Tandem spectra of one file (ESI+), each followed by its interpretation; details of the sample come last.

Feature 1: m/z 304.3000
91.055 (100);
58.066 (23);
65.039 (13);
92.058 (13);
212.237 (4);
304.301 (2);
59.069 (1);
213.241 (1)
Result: [M]+ of C21H38N: Benzododecinium, CCCCCCCCCCCC[N+](C)(C)Cc1ccccc1, or an isomer much like it. Class: Benzene and substituted derivatives. Estimated probability 0.94. Retention time: 1454 s.
Possible structures for C21H38N [M]+ (probability): Benzododecinium, CCCCCCCCCCCC[N+](C)(C)Cc1ccccc1: 0.47; other: 0.53
Peak formulas, by exact mass: 304.301 precursor; 212.237 C14H30N+ (C7H8 lost); 91.055 C7H7+; 65.039 C5H5+; 58.066 C3H8N+

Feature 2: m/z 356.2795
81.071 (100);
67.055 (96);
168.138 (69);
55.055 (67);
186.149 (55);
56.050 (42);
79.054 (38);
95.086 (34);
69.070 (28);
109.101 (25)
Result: The ion is C20H38NO4+. Estimated probability 1.00. Retention time: 1492 s.
Peak formulas, by exact mass: 186.149 C10H20NO2+; 168.138 C10H18NO+; 109.101 C8H13+; 95.086 C7H11+; 81.071 C6H9+; 79.054 C6H7+; 69.070 C5H9+; 67.055 C5H7+; 56.050 C3H6N+; 55.055 C4H7+

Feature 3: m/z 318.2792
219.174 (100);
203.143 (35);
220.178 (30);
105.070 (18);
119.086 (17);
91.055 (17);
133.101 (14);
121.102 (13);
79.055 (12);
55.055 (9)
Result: The ion is C21H36NO+. Class: Benzene and substituted derivatives. Estimated probability 1.00. Retention time: 1397 s.
Peak formulas, by exact mass: 219.174 C15H23O+ (C6H13N lost); 203.143 C14H19O+; 133.101 C10H13+; 121.102 C9H13+; 119.086 C9H11+; 105.070 C8H9+; 91.055 C7H7+; 79.055 C6H7+; 55.055 C4H7+

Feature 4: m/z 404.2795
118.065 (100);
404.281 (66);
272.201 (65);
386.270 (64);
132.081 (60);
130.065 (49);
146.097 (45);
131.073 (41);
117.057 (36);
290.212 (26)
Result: C24H38NO4+; most likely C24H37NO4 as [M+H]+. No structure assigned. Estimated probability 0.73. Retention time: 1371 s.
Peak formulas, by exact mass: 404.281 precursor; 386.270 C24H36NO3+ (H2O lost); 290.212 C18H28NO2+; 272.201 C18H26NO+; 146.097 C10H12N+; 132.081 C9H10N+; 131.073 C9H9N+•; 130.065 C9H8N+; 118.065 C8H8N+; 117.057 C8H7N+•

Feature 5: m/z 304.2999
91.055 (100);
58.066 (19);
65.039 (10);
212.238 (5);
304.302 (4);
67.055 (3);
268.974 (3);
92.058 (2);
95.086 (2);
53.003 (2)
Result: [M]+ of C21H38N: Benzododecinium, CCCCCCCCCCCC[N+](C)(C)Cc1ccccc1, or an isomer much like it. Class: Benzene and substituted derivatives. Estimated probability 0.94. Retention time: 1475 s.
Possible structures for C21H38N [M]+ (probability): Benzododecinium, CCCCCCCCCCCC[N+](C)(C)Cc1ccccc1: 0.48; other: 0.52
Peak formulas, by exact mass: 304.302 precursor; 212.238 C14H30N+ (C7H8 lost); 91.055 C7H7+; 65.039 C5H5+; 58.066 C3H8N+

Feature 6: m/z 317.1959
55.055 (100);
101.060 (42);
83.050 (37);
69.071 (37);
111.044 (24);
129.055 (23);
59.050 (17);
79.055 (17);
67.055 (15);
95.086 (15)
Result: C16H29O6+; most likely C16H28O6 as [M+H]+. No structure assigned. Class: Fatty Acyls. Estimated probability 0.95. Retention time: 1406 s.
Possible structures for C16H28O6 [M+H]+ (probability): O=C(O)CCCCCCCCCOC(=O)CCCCC(=O)O (in silico): 0.13; 2-hydroxy-2-(5-hydroxynonan-5-yl)-1,3-dioxonane-4,9-dione, CCCCC(O)(CCCC)C1(O)OC(=O)CCCCC(=O)O1: 0.04; other: 0.83
Peak formulas, by exact mass: 129.055 C6H9O3+; 111.044 C6H7O2+; 101.060 C5H9O2+; 95.086 C7H11+; 83.050 C5H7O+; 79.055 C6H7+; 69.071 C5H9+; 67.055 C5H7+; 59.050 C3H7O+; 55.055 C4H7+

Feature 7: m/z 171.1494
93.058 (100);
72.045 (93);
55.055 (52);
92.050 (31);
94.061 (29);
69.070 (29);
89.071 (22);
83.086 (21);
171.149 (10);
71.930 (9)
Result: C9H19N2O+; most likely C9H18N2O as [M+H]+. No structure assigned. Estimated probability 0.93. Retention time: 1475 s.
Possible structures for C9H18N2O [M+H]+ (probability): 3-Cyclohexyl-1,1-dimethylurea, CN(C)C(=O)NC1CCCCC1: 0.47; other: 0.53
Peak formulas, by exact mass: 171.149 precursor; 93.058 C6H7N+•; 92.050 C6H6N+ (C3H13NO lost); 89.071 C3H9N2O+ (C6H10 lost); 83.086 C6H11+ (C3H8N2O lost); 72.045 C3H6NO+ (C6H13N lost); 69.070 C5H9+; 55.055 C4H7+

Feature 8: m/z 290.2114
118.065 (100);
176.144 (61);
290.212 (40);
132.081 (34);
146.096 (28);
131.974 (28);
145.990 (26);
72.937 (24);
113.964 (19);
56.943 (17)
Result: The ion is C18H28NO2+. Estimated probability 0.98. Retention time: 1343 s.
Peak formulas, by exact mass: 290.212 precursor; 176.144 C12H18N+; 146.096 C10H12N+; 132.081 C9H10N+; 118.065 C8H8N+

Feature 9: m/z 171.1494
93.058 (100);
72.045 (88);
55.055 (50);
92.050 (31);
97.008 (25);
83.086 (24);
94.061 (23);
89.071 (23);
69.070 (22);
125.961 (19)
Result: C9H19N2O+; most likely C9H18N2O as [M+H]+. No structure assigned. Estimated probability 0.93. Retention time: 1453 s.
Possible structures for C9H18N2O [M+H]+ (probability): 3-Cyclohexyl-1,1-dimethylurea, CN(C)C(=O)NC1CCCCC1: 0.47; other: 0.53
Peak formulas, by exact mass: 93.058 C6H7N+•; 92.050 C6H6N+ (C3H13NO lost); 89.071 C3H9N2O+ (C6H10 lost); 83.086 C6H11+ (C3H8N2O lost); 72.045 C3H6NO+ (C6H13N lost); 69.070 C5H9+; 55.055 C4H7+

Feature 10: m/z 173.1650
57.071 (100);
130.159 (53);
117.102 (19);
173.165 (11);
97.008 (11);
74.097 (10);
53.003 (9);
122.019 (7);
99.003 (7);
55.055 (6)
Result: C9H21N2O+; most likely C9H20N2O as [M+H]+. No structure assigned. Class: Organic carbonic acids and derivatives. Estimated probability 0.95. Retention time: 1363 s.
Possible structures for C9H20N2O [M+H]+ (probability): 1,1-dibutylurea, CCCCN(CCCC)C(N)=O: 0.26; other: 0.74
Peak formulas, by exact mass: 173.165 precursor; 130.159 C8H20N+ (HNCO lost); 117.102 C5H13N2O+ (C4H8 lost); 74.097 C4H12N+ (C5H9NO lost); 57.071 C4H9+; 55.055 C4H7+; 53.003 C3HO+

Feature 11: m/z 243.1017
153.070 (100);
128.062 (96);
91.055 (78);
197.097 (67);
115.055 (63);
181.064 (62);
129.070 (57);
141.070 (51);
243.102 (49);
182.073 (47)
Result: The ion is C15H15O3+. Estimated probability 0.99. Retention time: 1383 s.
Peak formulas, by exact mass: 243.102 precursor; 197.097 C14H13O+ (CH2O2 lost); 182.073 C13H10O+•; 181.064 C13H9O+ (C2H6O2 lost); 153.070 C12H9+ (C3H6O3 lost); 141.070 C11H9+; 129.070 C10H9+; 128.062 C10H8+•; 115.055 C9H7+; 91.055 C7H7+

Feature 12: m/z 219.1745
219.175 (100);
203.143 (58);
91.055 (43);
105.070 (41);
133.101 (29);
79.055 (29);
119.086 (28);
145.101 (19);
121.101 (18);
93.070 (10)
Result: The ion is C15H23O+. Estimated probability 1.00. Retention time: 1346 s.
Peak formulas, by exact mass: 219.175 precursor; 203.143 C14H19O+ (CH4 lost); 145.101 C11H13+ (C4H10O lost); 133.101 C10H13+ (C5H10O lost); 121.101 C9H13+ (C6H10O lost); 119.086 C9H11+; 105.070 C8H9+; 93.070 C7H9+; 91.055 C7H7+; 79.055 C6H7+

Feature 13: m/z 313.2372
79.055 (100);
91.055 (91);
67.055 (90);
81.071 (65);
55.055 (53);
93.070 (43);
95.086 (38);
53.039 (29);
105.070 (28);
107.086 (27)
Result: The ion is C18H33O4+. Estimated probability 1.00. Retention time: 1443 s.
Peak formulas, by exact mass: 107.086 C8H11+; 105.070 C8H9+; 95.086 C7H11+; 93.070 C7H9+; 91.055 C7H7+; 81.071 C6H9+; 79.055 C6H7+; 67.055 C5H7+; 55.055 C4H7+; 53.039 C4H5+

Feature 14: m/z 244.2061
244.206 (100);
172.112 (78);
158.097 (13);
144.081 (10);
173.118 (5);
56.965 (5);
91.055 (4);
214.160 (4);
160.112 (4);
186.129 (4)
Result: The ion is C17H26N+. Estimated probability 0.99. Retention time: 1343 s.
Peak formulas, by exact mass: 244.206 precursor; 214.160 C15H20N+ (C2H6 lost); 186.129 C13H16N+ (C4H10 lost); 172.112 C12H14N+ (C5H12 lost); 160.112 C11H14N+ (C6H12 lost); 158.097 C11H12N+ (C6H14 lost); 144.081 C10H10N+; 91.055 C7H7+

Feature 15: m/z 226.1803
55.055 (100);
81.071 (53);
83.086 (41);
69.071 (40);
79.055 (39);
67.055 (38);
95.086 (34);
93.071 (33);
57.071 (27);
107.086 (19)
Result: The ion is C13H24NO2+. Estimated probability 1.00. Retention time: 1360 s.
Peak formulas, by exact mass: 107.086 C8H11+; 95.086 C7H11+; 93.071 C7H9+; 83.086 C6H11+; 81.071 C6H9+; 79.055 C6H7+; 69.071 C5H9+; 67.055 C5H7+; 57.071 C4H9+; 55.055 C4H7+

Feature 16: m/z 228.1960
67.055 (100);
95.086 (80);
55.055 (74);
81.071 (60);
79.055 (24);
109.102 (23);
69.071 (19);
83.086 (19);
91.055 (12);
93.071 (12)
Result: The ion is C13H26NO2+. Estimated probability 1.00. Retention time: 1403 s.
Peak formulas, by exact mass: 109.102 C8H13+; 95.086 C7H11+; 93.071 C7H9+; 91.055 C7H7+; 83.086 C6H11+; 81.071 C6H9+; 79.055 C6H7+; 69.071 C5H9+; 67.055 C5H7+; 55.055 C4H7+

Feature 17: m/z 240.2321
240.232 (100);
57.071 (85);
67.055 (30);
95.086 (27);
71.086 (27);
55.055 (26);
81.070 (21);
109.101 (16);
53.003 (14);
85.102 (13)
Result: The ion is C15H30NO+. Estimated probability 1.00. Retention time: 1399 s.
Peak formulas, by exact mass: 240.232 precursor; 109.101 C8H13+; 95.086 C7H11+; 85.102 C6H13+; 81.070 C6H9+; 71.086 C5H11+; 67.055 C5H7+; 57.071 C4H9+; 55.055 C4H7+; 53.003 C3HO+

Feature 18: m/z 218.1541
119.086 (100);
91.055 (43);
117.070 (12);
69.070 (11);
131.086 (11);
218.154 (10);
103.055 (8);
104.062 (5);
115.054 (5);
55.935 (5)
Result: The ion is C14H20NO+. Estimated probability 0.99. Retention time: 1414 s.
Peak formulas, by exact mass: 218.154 precursor; 131.086 C10H11+ (C4H9NO lost); 119.086 C9H11+ (C5H9NO lost); 117.070 C9H9+; 115.054 C9H7+; 103.055 C8H7+; 91.055 C7H7+; 69.070 C5H9+

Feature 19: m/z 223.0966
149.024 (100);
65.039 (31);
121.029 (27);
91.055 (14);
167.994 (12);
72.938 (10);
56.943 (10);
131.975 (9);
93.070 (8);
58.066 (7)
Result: C12H15O4+; most likely C12H14O4 as [M+H]+. No structure assigned. Estimated probability 0.94. Retention time: 1392 s.
Peak formulas, by exact mass: 149.024 C8H5O3+ (C4H10O lost); 121.029 C7H5O2+; 93.070 C7H9+; 91.055 C7H7+; 65.039 C5H5+

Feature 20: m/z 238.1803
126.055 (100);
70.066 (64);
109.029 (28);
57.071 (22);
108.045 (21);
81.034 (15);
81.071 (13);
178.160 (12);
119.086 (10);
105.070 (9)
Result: C14H24NO2+; most likely C14H23NO2 as [M+H]+. No structure assigned. Estimated probability 0.96. Retention time: 1406 s.
Peak formulas, by exact mass: 178.160 C12H20N+ (C2H4O2 lost); 126.055 C6H8NO2+; 119.086 C9H11+; 109.029 C6H5O2+; 108.045 C6H6NO+; 105.070 C8H9+; 81.071 C6H9+; 81.034 C5H5O+; 70.066 C4H8N+; 57.071 C4H9+

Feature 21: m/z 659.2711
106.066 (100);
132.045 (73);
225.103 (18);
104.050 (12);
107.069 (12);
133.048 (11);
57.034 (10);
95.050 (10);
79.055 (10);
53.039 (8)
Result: The ion is C35H39N4O9+. This ion alone may not settle the call. Estimated probability 0.95. Retention time: 1360 s.
Peak formulas, by exact mass: 225.103 C14H13N2O+; 132.045 C8H6NO+; 106.066 C7H8N+; 104.050 C7H6N+; 95.050 C6H7O+; 79.055 C6H7+; 57.034 C3H5O+; 53.039 C4H5+

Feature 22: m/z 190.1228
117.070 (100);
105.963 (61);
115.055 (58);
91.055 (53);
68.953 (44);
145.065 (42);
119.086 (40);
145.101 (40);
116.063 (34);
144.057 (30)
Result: The ion is C12H16NO+. Estimated probability 0.99. Retention time: 1352 s.
Peak formulas, by exact mass: 145.101 C11H13+ (CH3NO lost); 145.065 C10H9O+ (C2H7N lost); 144.057 C10H8O+•; 119.086 C9H11+ (C3H5NO lost); 117.070 C9H9+ (C3H7NO lost); 116.063 C9H8+•; 115.055 C9H7+ (C3H9NO lost); 91.055 C7H7+ (C5H9NO lost)

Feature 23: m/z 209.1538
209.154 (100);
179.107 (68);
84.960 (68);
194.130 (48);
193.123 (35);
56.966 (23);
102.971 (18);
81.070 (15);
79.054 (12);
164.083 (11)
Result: The ion is C13H21O2+. Estimated probability 0.97. Retention time: 1449 s.
Peak formulas, by exact mass: 209.154 precursor; 194.130 C12H18O2+•; 193.123 C12H17O2+ (CH4 lost); 179.107 C11H15O2+ (C2H6 lost); 81.070 C6H9+; 79.054 C6H7+

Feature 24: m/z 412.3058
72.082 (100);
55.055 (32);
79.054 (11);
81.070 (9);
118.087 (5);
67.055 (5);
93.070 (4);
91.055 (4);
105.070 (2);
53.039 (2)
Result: C23H42NO5+; most likely C23H41NO5 as [M+H]+. No structure assigned. Estimated probability 0.95. Retention time: 1367 s.
Peak formulas, by exact mass: 118.087 C5H12NO2+; 93.070 C7H9+; 81.070 C6H9+; 79.054 C6H7+; 72.082 C4H10N+; 67.055 C5H7+; 55.055 C4H7+

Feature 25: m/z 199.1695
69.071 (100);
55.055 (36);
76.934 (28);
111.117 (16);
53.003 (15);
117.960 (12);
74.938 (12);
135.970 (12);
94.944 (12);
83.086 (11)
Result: The ion is C12H23O2+. Estimated probability 1.00. Retention time: 1493 s.
Peak formulas, by exact mass: 111.117 C8H15+ (C4H8O2 lost); 83.086 C6H11+; 69.071 C5H9+; 55.055 C4H7+; 53.003 C3HO+

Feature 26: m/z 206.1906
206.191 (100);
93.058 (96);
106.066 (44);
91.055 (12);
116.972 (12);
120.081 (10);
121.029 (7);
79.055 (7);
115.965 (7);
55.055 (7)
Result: C14H24N+; most likely C14H23N as [M+H]+. No structure assigned. Class: Pyridines and derivatives. Estimated probability 0.92. Retention time: 1395 s.
Possible structures for C14H23N [M+H]+ (probability): 4-nonylpyridine, CCCCCCCCCc1ccncc1: 0.06; 3-nonylpyridine, CCCCCCCCCc1cccnc1: 0.04; 4-octylaniline, CCCCCCCCc1ccc(N)cc1: 0.04; other: 0.86
Peak formulas, by exact mass: 206.191 precursor; 120.081 C8H10N+ (C6H14 lost); 106.066 C7H8N+; 93.058 C6H7N+•; 91.055 C7H7+; 79.055 C6H7+; 55.055 C4H7+

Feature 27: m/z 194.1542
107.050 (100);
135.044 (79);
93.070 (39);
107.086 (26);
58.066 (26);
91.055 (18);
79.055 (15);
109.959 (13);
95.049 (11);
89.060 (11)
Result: The ion is C12H20NO+. Estimated probability 0.97. Retention time: 1389 s.
Peak formulas, by exact mass: 107.086 C8H11+ (C4H9NO lost); 107.050 C7H7O+ (C5H13N lost); 95.049 C6H7O+ (C6H13N lost); 93.070 C7H9+; 91.055 C7H7+; 79.055 C6H7+; 58.066 C3H8N+

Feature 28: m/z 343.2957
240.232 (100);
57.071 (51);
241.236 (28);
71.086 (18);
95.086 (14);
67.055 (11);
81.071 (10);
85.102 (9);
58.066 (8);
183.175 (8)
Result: The ion is C19H39N2O3+. Class: Carboxylic acids and derivatives. Estimated probability 1.00. Retention time: 1398 s.
Peak formulas, by exact mass: 240.232 C15H30NO+; 183.175 C12H23O+; 95.086 C7H11+; 85.102 C6H13+; 81.071 C6H9+; 71.086 C5H11+; 67.055 C5H7+; 58.066 C3H8N+; 57.071 C4H9+

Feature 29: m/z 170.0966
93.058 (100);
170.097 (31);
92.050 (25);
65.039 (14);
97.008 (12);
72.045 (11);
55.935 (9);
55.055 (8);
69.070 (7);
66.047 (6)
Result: The ion is C12H12N+. Class: Benzene and substituted derivatives. Estimated probability 1.00. Retention time: 1428 s.
Peak formulas, by exact mass: 170.097 precursor; 93.058 C6H7N+•; 92.050 C6H6N+ (C6H6 lost); 65.039 C5H5+; 55.055 C4H7+

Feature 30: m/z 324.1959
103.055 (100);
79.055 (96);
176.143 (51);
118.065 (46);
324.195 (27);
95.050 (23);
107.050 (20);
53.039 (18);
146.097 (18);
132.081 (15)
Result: The ion is C21H26NO2+. Estimated probability 0.99. Retention time: 1363 s.
Peak formulas, by exact mass: 324.195 precursor; 176.143 C12H18N+; 146.097 C10H12N+; 132.081 C9H10N+; 118.065 C8H8N+; 107.050 C7H7O+; 103.055 C8H7+; 95.050 C6H7O+; 79.055 C6H7+; 53.039 C4H5+

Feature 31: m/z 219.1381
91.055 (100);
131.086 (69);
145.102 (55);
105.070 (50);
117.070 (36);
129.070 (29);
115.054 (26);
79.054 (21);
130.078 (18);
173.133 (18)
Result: The ion is C14H19O2+. Estimated probability 1.00. Retention time: 1354 s.
Peak formulas, by exact mass: 173.133 C13H17+ (CH2O2 lost); 145.102 C11H13+ (C3H6O2 lost); 131.086 C10H11+ (C4H8O2 lost); 130.078 C10H10+•; 129.070 C10H9+ (C4H10O2 lost); 117.070 C9H9+; 115.054 C9H7+; 105.070 C8H9+; 91.055 C7H7+; 79.054 C6H7+

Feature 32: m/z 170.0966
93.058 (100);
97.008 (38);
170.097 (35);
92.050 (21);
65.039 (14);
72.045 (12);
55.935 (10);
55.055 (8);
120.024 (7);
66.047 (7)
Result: The ion is C12H12N+. Estimated probability 0.99. Retention time: 1397 s.
Peak formulas, by exact mass: 170.097 precursor; 93.058 C6H7N+•; 92.050 C6H6N+ (C6H6 lost); 65.039 C5H5+; 55.055 C4H7+

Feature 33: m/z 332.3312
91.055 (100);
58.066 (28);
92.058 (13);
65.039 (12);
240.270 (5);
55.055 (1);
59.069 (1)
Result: [M]+ of C23H42N: Benzyl-dimethyl-tetradecylammonium, CCCCCCCCCCCCCC[N+](C)(C)Cc1ccccc1, or an isomer much like it. Class: Benzene and substituted derivatives. Estimated probability 0.94. Retention time: 1490 s.
Possible structures for C23H42N [M]+ (probability): Benzyl-dimethyl-tetradecylammonium, CCCCCCCCCCCCCC[N+](C)(C)Cc1ccccc1: 0.94; other: 0.06
Peak formulas, by exact mass: 240.270 C16H34N+ (C7H8 lost); 91.055 C7H7+; 65.039 C5H5+; 58.066 C3H8N+

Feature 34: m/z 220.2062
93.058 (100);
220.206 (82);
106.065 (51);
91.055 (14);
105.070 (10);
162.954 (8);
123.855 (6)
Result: The ion is C15H26N+. Class: Pyridines and derivatives. Estimated probability 0.97. Retention time: 1434 s.
Peak formulas, by exact mass: 220.206 precursor; 106.065 C7H8N+; 105.070 C8H9+; 93.058 C6H7N+•; 91.055 C7H7+

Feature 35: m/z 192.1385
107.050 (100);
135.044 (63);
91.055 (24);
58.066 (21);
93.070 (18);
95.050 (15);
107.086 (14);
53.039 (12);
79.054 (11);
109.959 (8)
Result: The ion is C12H18NO+. Estimated probability 0.98. Retention time: 1400 s.
Peak formulas, by exact mass: 107.086 C8H11+ (C4H7NO lost); 107.050 C7H7O+ (C5H11N lost); 95.050 C6H7O+ (C6H11N lost); 93.070 C7H9+ (C5H9NO lost); 91.055 C7H7+; 79.054 C6H7+; 58.066 C3H8N+; 53.039 C4H5+

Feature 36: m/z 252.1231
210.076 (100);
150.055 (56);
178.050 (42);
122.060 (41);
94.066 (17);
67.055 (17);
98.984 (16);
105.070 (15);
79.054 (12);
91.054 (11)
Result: C13H18NO4+; most likely C13H17NO4 as [M+H]+. No structure assigned. Estimated probability 0.93. Retention time: 1453 s.
Peak formulas, by exact mass: 210.076 C10H12NO4+ (C3H6 lost); 178.050 C9H8NO3+ (C4H10O lost); 150.055 C8H8NO2+; 122.060 C7H8NO+; 105.070 C8H9+; 94.066 C6H8N+; 91.054 C7H7+; 79.054 C6H7+; 67.055 C5H7+

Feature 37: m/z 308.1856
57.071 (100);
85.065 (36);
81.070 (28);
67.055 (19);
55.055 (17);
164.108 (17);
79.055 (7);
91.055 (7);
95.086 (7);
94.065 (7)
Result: The ion is C17H26NO4+. Estimated probability 1.00. Retention time: 1434 s.
Peak formulas, by exact mass: 164.108 C10H14NO+; 95.086 C7H11+; 94.065 C6H8N+; 91.055 C7H7+; 85.065 C5H9O+; 81.070 C6H9+; 79.055 C6H7+; 67.055 C5H7+; 57.071 C4H9+; 55.055 C4H7+

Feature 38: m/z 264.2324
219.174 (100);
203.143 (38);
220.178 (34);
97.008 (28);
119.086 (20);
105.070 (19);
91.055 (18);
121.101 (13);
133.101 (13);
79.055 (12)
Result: The ion is C17H30NO+. Class: Benzene and substituted derivatives. Estimated probability 1.00. Retention time: 1347 s.
Peak formulas, by exact mass: 219.174 C15H23O+ (C2H7N lost); 133.101 C10H13+; 121.101 C9H13+; 119.086 C9H11+; 105.070 C8H9+; 91.055 C7H7+; 79.055 C6H7+

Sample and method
MS platform: Thermo-Fisher Q-Orbitrap MS/MS
Preparation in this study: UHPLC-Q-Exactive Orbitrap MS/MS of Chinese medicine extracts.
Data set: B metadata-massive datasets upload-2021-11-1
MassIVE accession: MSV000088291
